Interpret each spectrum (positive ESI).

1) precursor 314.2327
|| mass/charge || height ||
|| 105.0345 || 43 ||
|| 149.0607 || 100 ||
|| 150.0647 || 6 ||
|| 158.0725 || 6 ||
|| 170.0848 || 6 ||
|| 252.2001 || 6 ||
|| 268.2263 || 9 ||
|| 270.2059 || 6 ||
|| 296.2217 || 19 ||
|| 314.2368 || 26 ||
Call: Ion formula probably C17H32NO4+. Elutes at 5.2 min.

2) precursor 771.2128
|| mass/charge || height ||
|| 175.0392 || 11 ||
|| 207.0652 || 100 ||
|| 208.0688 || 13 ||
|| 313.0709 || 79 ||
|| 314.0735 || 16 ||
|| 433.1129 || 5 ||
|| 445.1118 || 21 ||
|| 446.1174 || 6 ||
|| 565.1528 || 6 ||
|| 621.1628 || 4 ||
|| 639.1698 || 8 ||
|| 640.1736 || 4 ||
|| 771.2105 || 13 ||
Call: The ion is C37H39O18+. Likely class: Flavonoids. Elutes at 4.7 min.

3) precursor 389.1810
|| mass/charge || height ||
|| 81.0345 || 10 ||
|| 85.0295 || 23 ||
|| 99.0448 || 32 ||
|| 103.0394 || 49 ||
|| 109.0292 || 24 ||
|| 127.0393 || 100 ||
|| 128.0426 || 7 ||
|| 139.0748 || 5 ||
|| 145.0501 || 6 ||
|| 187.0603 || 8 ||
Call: The ion is C18H29O9+. Elutes at 4.1 min.

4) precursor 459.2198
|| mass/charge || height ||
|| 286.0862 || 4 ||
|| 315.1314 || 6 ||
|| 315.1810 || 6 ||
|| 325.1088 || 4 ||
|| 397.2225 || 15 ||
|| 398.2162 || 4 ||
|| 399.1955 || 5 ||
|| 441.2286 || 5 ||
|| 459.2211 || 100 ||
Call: Unassigned. Elutes at 5.0 min.

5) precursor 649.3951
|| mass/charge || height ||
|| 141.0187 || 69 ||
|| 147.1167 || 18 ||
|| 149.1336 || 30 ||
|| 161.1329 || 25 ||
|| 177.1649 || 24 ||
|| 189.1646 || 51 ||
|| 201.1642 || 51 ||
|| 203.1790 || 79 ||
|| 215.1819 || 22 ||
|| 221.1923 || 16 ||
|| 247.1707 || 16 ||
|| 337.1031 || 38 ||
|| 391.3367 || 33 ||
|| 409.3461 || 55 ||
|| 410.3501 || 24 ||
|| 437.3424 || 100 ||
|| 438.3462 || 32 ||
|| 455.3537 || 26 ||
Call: CC1(C)CCC2(C(=O)O)CCC3(C)C(=CCC4C5(C)CCC(OC6OC(C(=O)O)C(O)C(O)C6O)C(C)(CO)C5CCC43C)C2C1 or a close isomer (C36H56O10, [M+H]+). Likely class: Prenol lipids. Elutes at 6.0 min.
Ranked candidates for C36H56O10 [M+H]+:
  CC1(C)CCC2(C(=O)O)CCC3(C)C(=CCC4C5(C)CCC(OC6OC(C(=O)O)C(O)C(O)C6O)C(C)(CO)C5CCC43C)C2C1: 0.48
  not listed: 0.52

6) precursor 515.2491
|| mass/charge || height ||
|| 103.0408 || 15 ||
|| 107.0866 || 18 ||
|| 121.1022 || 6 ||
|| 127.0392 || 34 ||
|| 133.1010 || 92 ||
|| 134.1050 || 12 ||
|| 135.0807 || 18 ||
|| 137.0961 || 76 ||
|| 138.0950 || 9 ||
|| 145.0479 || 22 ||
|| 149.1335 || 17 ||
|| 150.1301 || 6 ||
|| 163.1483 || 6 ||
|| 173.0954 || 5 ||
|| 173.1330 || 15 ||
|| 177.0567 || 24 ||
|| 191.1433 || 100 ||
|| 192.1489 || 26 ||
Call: Level 3: related to the [M+H]+ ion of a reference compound, CC1=C(C=CC(C)OC2OC(CO)C(O)C(O)C2OC2OCC(O)(CO)C2O)C(C)(C)CC(=O)C1, with +C (+12.0000 Da). That gives C25H38O11 ([M+H]+). The link is tentative. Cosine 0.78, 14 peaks. Elutes at 4.4 min.

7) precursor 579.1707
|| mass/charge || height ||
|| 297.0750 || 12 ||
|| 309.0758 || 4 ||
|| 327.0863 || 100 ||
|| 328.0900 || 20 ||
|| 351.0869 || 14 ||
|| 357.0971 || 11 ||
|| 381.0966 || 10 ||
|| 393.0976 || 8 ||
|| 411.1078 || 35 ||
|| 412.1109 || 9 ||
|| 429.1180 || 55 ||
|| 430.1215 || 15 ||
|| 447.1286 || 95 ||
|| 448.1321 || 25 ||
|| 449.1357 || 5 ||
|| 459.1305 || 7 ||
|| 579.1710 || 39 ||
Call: C27H31O14+; most likely C27H30O14 as [M+H]+. No structure assigned. Elutes at 4.1 min.

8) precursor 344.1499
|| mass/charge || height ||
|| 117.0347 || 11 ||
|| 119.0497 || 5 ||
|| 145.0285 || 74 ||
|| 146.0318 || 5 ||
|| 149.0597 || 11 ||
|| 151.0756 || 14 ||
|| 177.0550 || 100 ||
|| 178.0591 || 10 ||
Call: Peaks explained: 177.0550 C10H9O3+, 151.0756 C9H11O2+, 145.0285 C9H5O2+. Neutral formula C19H21NO5 ([M+H]+); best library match n-feruloyl-3-methoxytyramine, SMILES COc1cc(C=CC(O)=NCCc2ccc(O)c(OC)c2)ccc1O. (Phenylpropanoids and polyketides > Cinnamic acids and derivatives). Elutes at 4.5 min.

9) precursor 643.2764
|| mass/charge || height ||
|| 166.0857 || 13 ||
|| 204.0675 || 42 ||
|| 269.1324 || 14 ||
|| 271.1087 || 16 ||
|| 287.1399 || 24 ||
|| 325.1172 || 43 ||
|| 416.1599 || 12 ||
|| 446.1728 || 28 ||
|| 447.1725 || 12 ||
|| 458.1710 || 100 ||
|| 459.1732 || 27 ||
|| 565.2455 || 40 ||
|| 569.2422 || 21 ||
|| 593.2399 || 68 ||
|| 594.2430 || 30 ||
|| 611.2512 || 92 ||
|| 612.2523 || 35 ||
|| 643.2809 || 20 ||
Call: Main product ions: 611.2512 C34H35N4O7+, 593.2399 C34H33N4O6+, 569.2422 C32H33N4O6+, 458.1710 C26H24N3O5+, 446.1728 C25H24N3O5+, 287.1399 C16H19N2O3+. [M+H]+ of C35H38N4O8. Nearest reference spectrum Ep-PxB-6, O=C1NC(=Cc2[nH]c(C3c4[nH]c(Cc5[nH]c(C=O)c(C)c5CCO)c(C)c4C(=O)C3C(=O)OC)c(CCC(=O)O)c2C)C(C)=C1C=C; the fit is partial, so an isomer is as likely. Elutes at 5.5 min.

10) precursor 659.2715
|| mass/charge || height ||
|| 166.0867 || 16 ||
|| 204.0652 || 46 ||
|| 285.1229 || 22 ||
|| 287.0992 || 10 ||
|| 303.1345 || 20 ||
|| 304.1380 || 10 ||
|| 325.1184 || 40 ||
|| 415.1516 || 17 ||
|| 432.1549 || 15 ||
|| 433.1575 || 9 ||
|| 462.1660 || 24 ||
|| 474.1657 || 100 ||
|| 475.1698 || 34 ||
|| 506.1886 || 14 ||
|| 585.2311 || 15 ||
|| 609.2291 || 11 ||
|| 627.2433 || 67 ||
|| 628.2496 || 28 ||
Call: C35H39N4O9+; most likely C35H38N4O9 as [M+H]+. No structure assigned. Likely class: Tetrapyrroles and derivatives. Elutes at 4.5 min.
Ranked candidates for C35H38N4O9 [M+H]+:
  COC(=O)C1C(=O)c2c([nH]c(Cc3[nH]c(C=O)c(C)c3CCO)c2C)C1c1[nH]c(C=C2NC(=O)C(C3CO3)=C2C)c(C)c1CCC(=O)O (in silico): 0.14
  not listed: 0.86

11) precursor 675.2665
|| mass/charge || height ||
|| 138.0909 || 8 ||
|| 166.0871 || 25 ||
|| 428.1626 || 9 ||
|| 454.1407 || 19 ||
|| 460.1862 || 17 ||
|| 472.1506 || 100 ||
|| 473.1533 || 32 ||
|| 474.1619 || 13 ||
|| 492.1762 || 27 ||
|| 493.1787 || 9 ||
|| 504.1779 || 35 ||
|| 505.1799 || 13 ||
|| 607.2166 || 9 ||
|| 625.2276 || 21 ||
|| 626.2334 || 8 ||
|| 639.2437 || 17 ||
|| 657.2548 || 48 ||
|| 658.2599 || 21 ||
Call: Peaks explained: 657.2548 C35H37N4O9+, 472.1506 C26H22N3O6+. C35H39N4O10+; most likely C35H38N4O10 as [M+H]+. No structure assigned. Likely class: Tetrapyrroles and derivatives. Elutes at 4.8 min.

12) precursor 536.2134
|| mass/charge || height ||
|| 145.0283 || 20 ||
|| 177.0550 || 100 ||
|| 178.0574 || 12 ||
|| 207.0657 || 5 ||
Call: Fragment formulas: 207.0657 C11H11O4+, 177.0550 C10H9O3+, 145.0283 C9H5O2+. The ion is C26H34NO11+. Elutes at 3.9 min.

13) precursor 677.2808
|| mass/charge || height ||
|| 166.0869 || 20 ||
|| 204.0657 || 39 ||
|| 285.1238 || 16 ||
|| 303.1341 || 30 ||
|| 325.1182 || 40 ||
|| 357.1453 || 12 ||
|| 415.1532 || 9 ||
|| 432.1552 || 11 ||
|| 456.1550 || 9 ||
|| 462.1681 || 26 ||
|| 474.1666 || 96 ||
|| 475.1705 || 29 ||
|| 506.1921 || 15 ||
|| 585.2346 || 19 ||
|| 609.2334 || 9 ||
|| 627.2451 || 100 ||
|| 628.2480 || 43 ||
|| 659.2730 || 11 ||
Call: C35H41N4O10+; most likely C35H40N4O10 as [M+H]+. No structure assigned. Likely class: Tetrapyrroles and derivatives. Elutes at 4.5 min.
Ranked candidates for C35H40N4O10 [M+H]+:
  Ep-PxB-3, COC(=O)C1C(=O)c2c([nH]c(Cc3[nH]c(C=O)c(C)c3CCO)c2C)C1c1[nH]c(C=C2NC(=O)C(C(O)CO)=C2C)c(C)c1CCC(=O)O (in silico): 0.11
  not listed: 0.89

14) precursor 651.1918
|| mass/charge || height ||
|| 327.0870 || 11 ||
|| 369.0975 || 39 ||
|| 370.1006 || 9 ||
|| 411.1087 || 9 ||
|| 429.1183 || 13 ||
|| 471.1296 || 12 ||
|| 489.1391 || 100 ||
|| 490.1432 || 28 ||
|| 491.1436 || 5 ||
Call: C30H35O16+; most likely C30H34O16 as [M+H]+. No structure assigned. Likely class: Flavonoids. Elutes at 4.2 min.

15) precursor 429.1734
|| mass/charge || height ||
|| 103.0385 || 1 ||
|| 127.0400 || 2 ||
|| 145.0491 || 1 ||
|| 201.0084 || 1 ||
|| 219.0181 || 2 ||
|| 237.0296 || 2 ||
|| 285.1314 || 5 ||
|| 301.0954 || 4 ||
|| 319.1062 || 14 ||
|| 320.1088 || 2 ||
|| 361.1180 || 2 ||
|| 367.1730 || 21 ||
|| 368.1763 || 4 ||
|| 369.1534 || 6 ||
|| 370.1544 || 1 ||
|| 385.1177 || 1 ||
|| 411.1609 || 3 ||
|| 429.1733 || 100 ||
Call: Main product ions: 369.1534 C16H26NaO8+, 367.1730 C17H28NaO7+, 285.1314 C12H22NaO6+, 127.0400 C6H7O3+. C18H30NaO10+; most likely C18H30O10 as [M+Na]+. No structure assigned. Elutes at 4.1 min.
Ranked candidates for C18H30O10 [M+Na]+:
  CCC=CCCOC1OC(COC(=O)CC(C)(O)CC(=O)O)C(O)C(O)C1O (in silico): 0.14
  not listed: 0.86

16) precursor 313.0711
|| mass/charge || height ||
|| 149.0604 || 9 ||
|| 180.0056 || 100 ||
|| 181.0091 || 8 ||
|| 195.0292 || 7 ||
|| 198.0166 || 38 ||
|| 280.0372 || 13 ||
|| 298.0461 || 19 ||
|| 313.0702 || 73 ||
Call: C17H13O6+; most likely C17H12O6 as [M+H]+. No structure assigned. Elutes at 5.3 min.
Ranked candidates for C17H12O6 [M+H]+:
  Betavulgarin, COc1c2c(cc3occ(-c4ccccc4O)c(=O)c13)OCO2: 0.49
  not listed: 0.51

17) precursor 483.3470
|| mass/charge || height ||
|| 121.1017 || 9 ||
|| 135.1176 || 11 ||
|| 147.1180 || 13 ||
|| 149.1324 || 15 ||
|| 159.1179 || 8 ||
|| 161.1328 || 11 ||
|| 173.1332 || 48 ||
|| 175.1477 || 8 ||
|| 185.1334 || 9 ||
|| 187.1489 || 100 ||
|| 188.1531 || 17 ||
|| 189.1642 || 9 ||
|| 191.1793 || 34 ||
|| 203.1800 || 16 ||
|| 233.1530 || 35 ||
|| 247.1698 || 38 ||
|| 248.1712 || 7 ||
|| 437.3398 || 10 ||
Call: Peaks explained: 187.1489 C14H19+, 173.1332 C13H17+. The ion is C31H47O4+. Likely class: Prenol lipids. Elutes at 5.1 min.

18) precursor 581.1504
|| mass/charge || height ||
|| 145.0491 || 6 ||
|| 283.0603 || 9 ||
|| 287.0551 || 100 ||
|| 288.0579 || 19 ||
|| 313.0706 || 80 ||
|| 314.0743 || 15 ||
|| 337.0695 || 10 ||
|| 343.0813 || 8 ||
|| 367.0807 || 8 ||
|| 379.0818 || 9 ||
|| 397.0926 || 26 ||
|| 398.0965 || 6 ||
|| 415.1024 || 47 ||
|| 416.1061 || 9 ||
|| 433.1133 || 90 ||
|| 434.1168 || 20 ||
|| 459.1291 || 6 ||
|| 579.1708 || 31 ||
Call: Assigned ions: 433.1133 C21H21O10+, 313.0706 C17H13O6+, 287.0551 C15H11O6+. The ion is C26H29O15+. Likely class: Flavonoids. Elutes at 3.8 min.

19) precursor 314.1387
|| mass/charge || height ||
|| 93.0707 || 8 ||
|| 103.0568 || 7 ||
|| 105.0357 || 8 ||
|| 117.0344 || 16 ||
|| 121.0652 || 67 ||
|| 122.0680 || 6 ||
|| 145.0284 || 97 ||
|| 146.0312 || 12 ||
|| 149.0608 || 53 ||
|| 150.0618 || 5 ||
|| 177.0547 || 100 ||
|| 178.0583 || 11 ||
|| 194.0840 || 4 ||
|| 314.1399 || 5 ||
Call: C18H19NO4, seen as [M+H]+. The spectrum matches feruloyltyramine, c1cc(O)ccc1CCNC(=O)C=Cc1ccc(O)c(OC)c1 (MSI level 2). Compound class: Benzenoids > Phenols. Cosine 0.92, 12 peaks. Elutes at 4.4 min.

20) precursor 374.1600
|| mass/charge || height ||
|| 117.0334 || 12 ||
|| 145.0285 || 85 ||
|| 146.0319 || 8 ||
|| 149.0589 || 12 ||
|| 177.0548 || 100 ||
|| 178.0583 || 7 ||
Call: The ion is C20H24NO6+. Likely class: Cinnamic acids and derivatives. Elutes at 4.5 min.

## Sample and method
Source given for the study: food metagenome
Mass spectrometer: maXis
Preparation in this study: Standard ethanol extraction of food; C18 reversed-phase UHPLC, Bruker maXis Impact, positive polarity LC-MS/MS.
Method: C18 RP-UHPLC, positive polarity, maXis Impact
Food item: Greens with beets
Material: food
Extract: ethanol
Title: GFOP - Food - Plate9 complex
